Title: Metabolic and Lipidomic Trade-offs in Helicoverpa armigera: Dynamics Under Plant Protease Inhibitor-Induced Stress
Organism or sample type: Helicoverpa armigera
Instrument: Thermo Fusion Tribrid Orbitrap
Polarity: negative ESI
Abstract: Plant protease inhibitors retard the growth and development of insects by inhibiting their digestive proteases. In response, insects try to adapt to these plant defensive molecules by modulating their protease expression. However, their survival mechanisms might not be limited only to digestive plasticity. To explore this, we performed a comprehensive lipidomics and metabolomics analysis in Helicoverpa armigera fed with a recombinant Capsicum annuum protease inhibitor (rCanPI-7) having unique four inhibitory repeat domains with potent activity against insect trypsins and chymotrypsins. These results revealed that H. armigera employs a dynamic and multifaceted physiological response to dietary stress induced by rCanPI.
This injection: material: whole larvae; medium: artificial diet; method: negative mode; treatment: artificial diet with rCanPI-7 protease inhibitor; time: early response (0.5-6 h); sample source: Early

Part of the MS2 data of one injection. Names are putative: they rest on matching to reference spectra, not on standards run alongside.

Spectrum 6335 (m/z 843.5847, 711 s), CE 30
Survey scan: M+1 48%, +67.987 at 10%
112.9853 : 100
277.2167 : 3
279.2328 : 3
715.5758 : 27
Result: The ion is C43H85N2NaO10P-. Another ion of the same compound would help confirm this.
Peak assignments: 112.9853 C2H2NaO4-

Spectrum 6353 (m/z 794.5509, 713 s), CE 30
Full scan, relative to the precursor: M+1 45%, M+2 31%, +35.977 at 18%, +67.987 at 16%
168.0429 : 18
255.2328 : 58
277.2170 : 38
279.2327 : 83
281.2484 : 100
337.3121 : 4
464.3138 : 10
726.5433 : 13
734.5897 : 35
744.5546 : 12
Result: Unassigned.

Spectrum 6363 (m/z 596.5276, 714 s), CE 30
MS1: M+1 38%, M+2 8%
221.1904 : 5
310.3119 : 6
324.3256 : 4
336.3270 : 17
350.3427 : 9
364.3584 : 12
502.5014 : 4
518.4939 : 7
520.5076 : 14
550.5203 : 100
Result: The ion is C36H70NO5-.
Peak assignments: 221.1904 C15H25O-; 310.3119 C20H40NO-; 324.3256 C21H42NO-; 336.3270 C22H42NO-; 350.3427 C23H44NO-; 364.3584 C24H46NO-; 502.5014 C34H64NO- (C2H6O4 lost); 518.4939 C34H64NO2- (C2H6O3 lost); 520.5076 C34H66NO2- (C2H4O3 lost); 550.5203 C35H68NO3- (CH2O2 lost)

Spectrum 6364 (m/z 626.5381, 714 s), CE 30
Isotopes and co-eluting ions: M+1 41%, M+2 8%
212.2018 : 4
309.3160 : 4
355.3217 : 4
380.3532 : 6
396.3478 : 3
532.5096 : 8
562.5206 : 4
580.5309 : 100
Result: The ion is C37H72NO6-.
Peak assignments: 380.3532 C24H46NO2-; 532.5096 C35H66NO2- (C2H6O4 lost); 580.5309 C36H70NO4- (CH2O2 lost)

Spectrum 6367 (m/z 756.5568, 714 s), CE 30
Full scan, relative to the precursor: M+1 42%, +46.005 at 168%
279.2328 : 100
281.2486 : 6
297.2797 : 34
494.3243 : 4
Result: Lipid: PE 18:2_19:0 (C42H80NO8P, [M-H]-).
Peak assignments: 279.2328 C18H31O2-; 281.2486 C18H33O2-; 297.2797 C19H37O2-

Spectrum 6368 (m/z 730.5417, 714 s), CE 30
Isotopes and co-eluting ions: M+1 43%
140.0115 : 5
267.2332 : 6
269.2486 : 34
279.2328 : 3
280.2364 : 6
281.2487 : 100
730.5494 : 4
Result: Fragments are those of a phosphatidylethanolamine. Mass fits PE 17:0_18:1, C40H78NO8P, as [M-H]-.
Peak assignments: 140.0115 C2H7NO4P-; 267.2332 C17H31O2-; 269.2486 C17H33O2-; 281.2487 C18H33O2-

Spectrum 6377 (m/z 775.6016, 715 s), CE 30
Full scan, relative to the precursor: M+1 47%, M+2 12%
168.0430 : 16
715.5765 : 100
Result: [M+HCOO]- of SM 36:1;O2, C41H83N2O6P.
Peak assignments: 168.0430 C4H11NO4P-; 715.5765 C40H80N2O6P- (C2H4O2 lost)

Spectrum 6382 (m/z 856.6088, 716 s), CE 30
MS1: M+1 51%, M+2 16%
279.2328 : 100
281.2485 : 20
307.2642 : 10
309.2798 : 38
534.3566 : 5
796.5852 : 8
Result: Head-group and chain ions give phosphatidylcholine: PC 18:2_20:1, C46H86NO8P, [M+HCOO]-.
Peak assignments: 279.2328 C18H31O2-; 281.2485 C18H33O2-; 307.2642 C20H35O2-; 309.2798 C20H37O2-; 534.3566 C27H53NO7P-; 796.5852 C45H83NO8P- (C2H4O2 lost)

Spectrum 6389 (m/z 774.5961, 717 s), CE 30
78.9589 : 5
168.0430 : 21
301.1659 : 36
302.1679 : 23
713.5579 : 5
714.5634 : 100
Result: No confident match or formula.

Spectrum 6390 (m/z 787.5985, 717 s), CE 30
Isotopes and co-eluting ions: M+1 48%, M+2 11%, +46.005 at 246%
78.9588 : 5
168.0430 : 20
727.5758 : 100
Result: Lipid: SM 37:2;O2 (C42H83N2O6P, [M+HCOO]-).
Peak assignments: 78.9588 O3P-; 168.0430 C4H11NO4P-; 727.5758 C41H80N2O6P- (C2H4O2 lost)

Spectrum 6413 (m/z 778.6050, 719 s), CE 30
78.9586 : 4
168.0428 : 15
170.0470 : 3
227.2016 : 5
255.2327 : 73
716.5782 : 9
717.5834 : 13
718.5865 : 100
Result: Not annotated.

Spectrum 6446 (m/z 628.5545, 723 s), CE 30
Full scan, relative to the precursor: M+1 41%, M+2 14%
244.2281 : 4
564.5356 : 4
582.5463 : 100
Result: The ion is C37H74NO6-. Class: Sphingolipids.
Peak assignments: 244.2281 C14H30NO2-; 582.5463 C36H72NO4- (CH2O2 lost)

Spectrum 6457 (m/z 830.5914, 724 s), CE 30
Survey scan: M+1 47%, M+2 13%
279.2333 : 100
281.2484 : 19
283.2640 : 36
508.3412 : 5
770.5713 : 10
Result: Lipid: PC 36:2 (C44H84NO8P, [M+HCOO]-).
Peak assignments: 279.2333 C18H31O2-; 281.2484 C18H33O2-; 283.2640 C18H35O2-; 508.3412 C25H51NO7P-; 770.5713 C43H81NO8P- (C2H4O2 lost)

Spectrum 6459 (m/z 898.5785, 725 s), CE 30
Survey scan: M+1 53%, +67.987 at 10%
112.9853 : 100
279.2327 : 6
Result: The ion is C46H86NNaO12P-. Another ion of the same compound would help confirm this.
Peak assignments: 112.9853 C2H2NaO4-; 279.2327 C18H31O2-

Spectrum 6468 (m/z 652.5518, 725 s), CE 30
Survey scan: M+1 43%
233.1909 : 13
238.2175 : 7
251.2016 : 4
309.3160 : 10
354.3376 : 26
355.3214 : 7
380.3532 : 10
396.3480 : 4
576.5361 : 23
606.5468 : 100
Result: The ion is C39H74NO6-.
Peak assignments: 233.1909 C16H25O-; 238.2175 C15H28NO-; 309.3160 C21H41O-; 354.3376 C22H44NO2-; 355.3214 C22H43O3-; 380.3532 C24H46NO2-; 576.5361 C37H70NO3- (C2H4O3 lost); 606.5468 C38H72NO4- (CH2O2 lost)

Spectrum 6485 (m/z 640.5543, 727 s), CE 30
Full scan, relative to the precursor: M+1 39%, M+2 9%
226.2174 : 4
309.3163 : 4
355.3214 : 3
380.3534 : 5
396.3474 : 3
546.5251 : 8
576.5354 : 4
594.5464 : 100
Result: The ion is C38H74NO6-.
Peak assignments: 380.3534 C24H46NO2-; 546.5251 C36H68NO2- (C2H6O4 lost); 594.5464 C37H72NO4- (CH2O2 lost)

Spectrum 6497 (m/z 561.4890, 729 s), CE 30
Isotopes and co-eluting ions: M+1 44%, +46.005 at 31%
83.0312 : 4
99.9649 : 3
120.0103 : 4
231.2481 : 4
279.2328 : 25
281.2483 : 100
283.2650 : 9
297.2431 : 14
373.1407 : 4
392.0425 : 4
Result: The ion is C36H65O4-.
Peak assignments: 279.2328 C18H31O2-; 281.2483 C18H33O2-; 283.2650 C18H35O2-; 297.2431 C18H33O3-

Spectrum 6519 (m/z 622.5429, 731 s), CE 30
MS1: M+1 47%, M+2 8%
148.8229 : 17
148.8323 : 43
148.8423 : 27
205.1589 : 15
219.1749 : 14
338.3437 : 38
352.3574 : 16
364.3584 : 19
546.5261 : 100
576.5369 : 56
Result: The ion is C38H72NO5-.
Peak assignments: 205.1589 C14H21O-; 219.1749 C15H23O-; 338.3437 C22H44NO-; 352.3574 C23H46NO-; 364.3584 C24H46NO-; 546.5261 C36H68NO2- (C2H4O3 lost); 576.5369 C37H70NO3- (CH2O2 lost)

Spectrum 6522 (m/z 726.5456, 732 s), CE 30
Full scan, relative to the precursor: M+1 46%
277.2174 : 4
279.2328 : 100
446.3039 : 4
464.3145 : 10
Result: Ion C41H77NO7P-, likely [M-H]- of C41H78NO7P; structure open. Class: Glycerophospholipids.
Peak assignments: 279.2328 C18H31O2-; 464.3145 C23H47NO6P-

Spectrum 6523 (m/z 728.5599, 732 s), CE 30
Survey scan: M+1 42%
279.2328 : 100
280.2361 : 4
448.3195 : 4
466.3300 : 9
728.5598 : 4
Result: C41H80NO7P, seen as [M-H]-: PE O-36:2.
Peak assignments: 279.2328 C18H31O2-; 448.3195 C23H47NO5P-; 466.3300 C23H49NO6P-; 728.5598 C41H79NO7P- (precursor)

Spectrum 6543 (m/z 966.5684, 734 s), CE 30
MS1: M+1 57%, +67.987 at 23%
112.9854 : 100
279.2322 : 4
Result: Unknown.

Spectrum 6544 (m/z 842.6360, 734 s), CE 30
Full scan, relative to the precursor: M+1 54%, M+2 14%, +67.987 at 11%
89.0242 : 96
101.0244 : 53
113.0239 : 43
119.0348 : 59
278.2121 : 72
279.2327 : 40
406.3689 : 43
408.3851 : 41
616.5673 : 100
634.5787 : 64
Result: The ion is C47H88NO11-.
Peak assignments: 89.0242 C3H5O3-; 101.0244 C4H5O3-; 113.0239 C5H5O3-; 119.0348 C4H7O4-; 278.2121 C17H28NO2-; 279.2327 C18H31O2-; 406.3689 C26H48NO2-; 408.3851 C26H50NO2-; 616.5673 C40H74NO3-; 634.5787 C40H76NO4-

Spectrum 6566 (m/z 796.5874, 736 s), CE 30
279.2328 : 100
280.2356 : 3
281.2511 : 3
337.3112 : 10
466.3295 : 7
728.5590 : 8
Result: Ion C45H83NO8P-, likely [M-H]- of C45H84NO8P; structure open.
Peak assignments: 279.2328 C18H31O2-; 337.3112 C22H41O2-; 466.3295 C23H49NO6P-; 728.5590 C41H79NO7P- (C4H4O lost)

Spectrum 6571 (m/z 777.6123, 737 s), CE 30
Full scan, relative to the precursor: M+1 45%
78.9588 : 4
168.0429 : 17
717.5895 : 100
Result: SM 36:0;O2, C41H85N2O6P, [M+HCOO]-; sphingomyelin by its class-specific fragments.
Peak assignments: 168.0429 C4H11NO4P-; 717.5895 C40H82N2O6P- (C2H4O2 lost)

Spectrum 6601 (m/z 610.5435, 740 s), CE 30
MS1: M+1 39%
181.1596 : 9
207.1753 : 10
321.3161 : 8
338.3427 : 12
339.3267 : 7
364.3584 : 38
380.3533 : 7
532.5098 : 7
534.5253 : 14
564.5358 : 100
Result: The ion is C37H72NO5-.
Peak assignments: 181.1596 C12H21O-; 207.1753 C14H23O-; 321.3161 C22H41O-; 338.3427 C22H44NO-; 339.3267 C22H43O2-; 364.3584 C24H46NO-; 380.3533 C24H46NO2-; 532.5098 C35H66NO2- (C2H6O3 lost); 534.5253 C35H68NO2- (C2H4O3 lost); 564.5358 C36H70NO3- (CH2O2 lost)

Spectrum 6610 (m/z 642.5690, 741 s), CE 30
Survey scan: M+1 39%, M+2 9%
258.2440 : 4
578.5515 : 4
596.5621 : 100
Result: The ion is C38H76NO6-.
Peak assignments: 258.2440 C15H32NO2-; 596.5621 C37H74NO4- (CH2O2 lost)

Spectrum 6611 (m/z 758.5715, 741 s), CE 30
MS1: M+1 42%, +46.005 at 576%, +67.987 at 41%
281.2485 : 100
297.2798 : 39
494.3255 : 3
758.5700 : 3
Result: [M-H]- of PE 18:1_19:0, C42H82NO8P (rule-based lipid annotation).
Peak assignments: 281.2485 C18H33O2-; 297.2798 C19H37O2-; 758.5700 C42H81NO8P- (precursor)

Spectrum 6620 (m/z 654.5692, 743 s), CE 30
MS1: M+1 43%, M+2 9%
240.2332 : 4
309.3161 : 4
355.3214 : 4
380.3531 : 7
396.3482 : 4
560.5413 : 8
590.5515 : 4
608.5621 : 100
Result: The ion is C39H76NO6-.
Peak assignments: 240.2332 C15H30NO-; 309.3161 C21H41O-; 355.3214 C22H43O3-; 380.3531 C24H46NO2-; 560.5413 C37H70NO2- (C2H6O4 lost); 608.5621 C38H74NO4- (CH2O2 lost)

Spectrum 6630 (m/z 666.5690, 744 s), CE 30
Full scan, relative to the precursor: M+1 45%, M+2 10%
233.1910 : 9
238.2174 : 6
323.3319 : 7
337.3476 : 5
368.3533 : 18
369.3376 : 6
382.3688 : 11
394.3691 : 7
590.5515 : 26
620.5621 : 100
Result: The ion is C40H76NO6-.
Peak assignments: 233.1910 C16H25O-; 238.2174 C15H28NO-; 323.3319 C22H43O-; 337.3476 C23H45O-; 368.3533 C23H46NO2-; 369.3376 C23H45O3-; 382.3688 C24H48NO2-; 394.3691 C25H48NO2-; 590.5515 C38H72NO3- (C2H4O3 lost); 620.5621 C39H74NO4- (CH2O2 lost)

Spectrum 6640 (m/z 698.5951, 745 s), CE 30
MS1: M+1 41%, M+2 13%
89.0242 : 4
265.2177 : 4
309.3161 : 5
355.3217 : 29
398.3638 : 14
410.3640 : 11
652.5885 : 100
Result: The ion is C41H80NO7-.
Peak assignments: 309.3161 C21H41O-; 355.3217 C22H43O3-; 398.3638 C24H48NO3-; 410.3640 C25H48NO3-; 652.5885 C40H78NO5- (CH2O2 lost)

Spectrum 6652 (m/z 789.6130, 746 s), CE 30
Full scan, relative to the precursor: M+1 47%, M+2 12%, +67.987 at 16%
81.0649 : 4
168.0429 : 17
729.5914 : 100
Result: SM 37:1;O2, C42H85N2O6P, [M+HCOO]-; sphingomyelin by its class-specific fragments.
Peak assignments: 168.0429 C4H11NO4P-; 729.5914 C41H82N2O6P- (C2H4O2 lost)

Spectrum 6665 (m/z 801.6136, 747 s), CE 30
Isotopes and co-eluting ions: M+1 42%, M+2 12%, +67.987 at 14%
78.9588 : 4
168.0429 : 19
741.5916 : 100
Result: Ion C44H86N2O8P-, likely [M+HCOO]- of C43H85N2O6P; structure open. Class: Sphingolipids.
Peak assignments: 168.0429 C4H11NO4P-; 741.5916 C42H82N2O6P- (C2H4O2 lost)

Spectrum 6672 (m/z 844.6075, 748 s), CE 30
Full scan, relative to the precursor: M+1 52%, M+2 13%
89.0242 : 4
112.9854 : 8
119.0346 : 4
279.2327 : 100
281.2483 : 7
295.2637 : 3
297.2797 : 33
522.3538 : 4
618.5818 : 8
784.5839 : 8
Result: Head-group and chain ions give phosphatidylcholine: PC 18:2_19:0, C45H86NO8P, [M+HCOO]-.
Peak assignments: 279.2327 C18H31O2-; 281.2483 C18H33O2-; 297.2797 C19H37O2-; 618.5818 C40H76NO3-; 784.5839 C44H83NO8P- (C2H4O2 lost)

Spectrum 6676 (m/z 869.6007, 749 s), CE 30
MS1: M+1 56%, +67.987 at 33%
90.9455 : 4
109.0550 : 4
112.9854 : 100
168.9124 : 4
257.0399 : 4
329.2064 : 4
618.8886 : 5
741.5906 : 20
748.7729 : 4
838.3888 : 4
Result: The ion is C45H87N2NaO10P-. Another ion of the same compound would help confirm this.
Peak assignments: 112.9854 C2H2NaO4-

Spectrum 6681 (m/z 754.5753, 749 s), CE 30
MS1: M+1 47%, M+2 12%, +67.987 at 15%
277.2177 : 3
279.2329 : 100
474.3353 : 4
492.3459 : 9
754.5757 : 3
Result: The ion is C43H81NO7P-.
Peak assignments: 279.2329 C18H31O2-; 492.3459 C25H51NO6P-; 754.5757 C43H81NO7P- (precursor)

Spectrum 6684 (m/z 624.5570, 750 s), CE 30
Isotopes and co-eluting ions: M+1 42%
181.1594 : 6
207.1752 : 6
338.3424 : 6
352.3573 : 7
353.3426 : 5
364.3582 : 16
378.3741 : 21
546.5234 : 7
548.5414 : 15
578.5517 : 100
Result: The ion is C38H74NO5-.
Peak assignments: 181.1594 C12H21O-; 207.1752 C14H23O-; 338.3424 C22H44NO-; 352.3573 C23H46NO-; 353.3426 C23H45O2-; 364.3582 C24H46NO-; 378.3741 C25H48NO-; 546.5234 C36H68NO2- (C2H6O3 lost); 548.5414 C36H70NO2- (C2H4O3 lost); 578.5517 C37H72NO3- (CH2O2 lost)

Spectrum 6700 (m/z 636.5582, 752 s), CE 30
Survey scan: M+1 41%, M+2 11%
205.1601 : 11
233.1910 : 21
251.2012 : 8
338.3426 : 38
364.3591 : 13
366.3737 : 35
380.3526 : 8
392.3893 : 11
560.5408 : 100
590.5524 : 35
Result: The ion is C39H74NO5-.
Peak assignments: 205.1601 C14H21O-; 233.1910 C16H25O-; 251.2012 C16H27O2-; 338.3426 C22H44NO-; 364.3591 C24H46NO-; 366.3737 C24H48NO-; 380.3526 C24H46NO2-; 392.3893 C26H50NO-; 560.5408 C37H70NO2- (C2H4O3 lost); 590.5524 C38H72NO3- (CH2O2 lost)

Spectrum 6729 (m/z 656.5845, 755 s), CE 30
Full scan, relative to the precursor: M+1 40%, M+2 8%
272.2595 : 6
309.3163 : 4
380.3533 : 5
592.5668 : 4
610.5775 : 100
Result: The ion is C39H78NO6-.
Peak assignments: 272.2595 C16H34NO2-; 380.3533 C24H46NO2-; 610.5775 C38H76NO4- (CH2O2 lost)
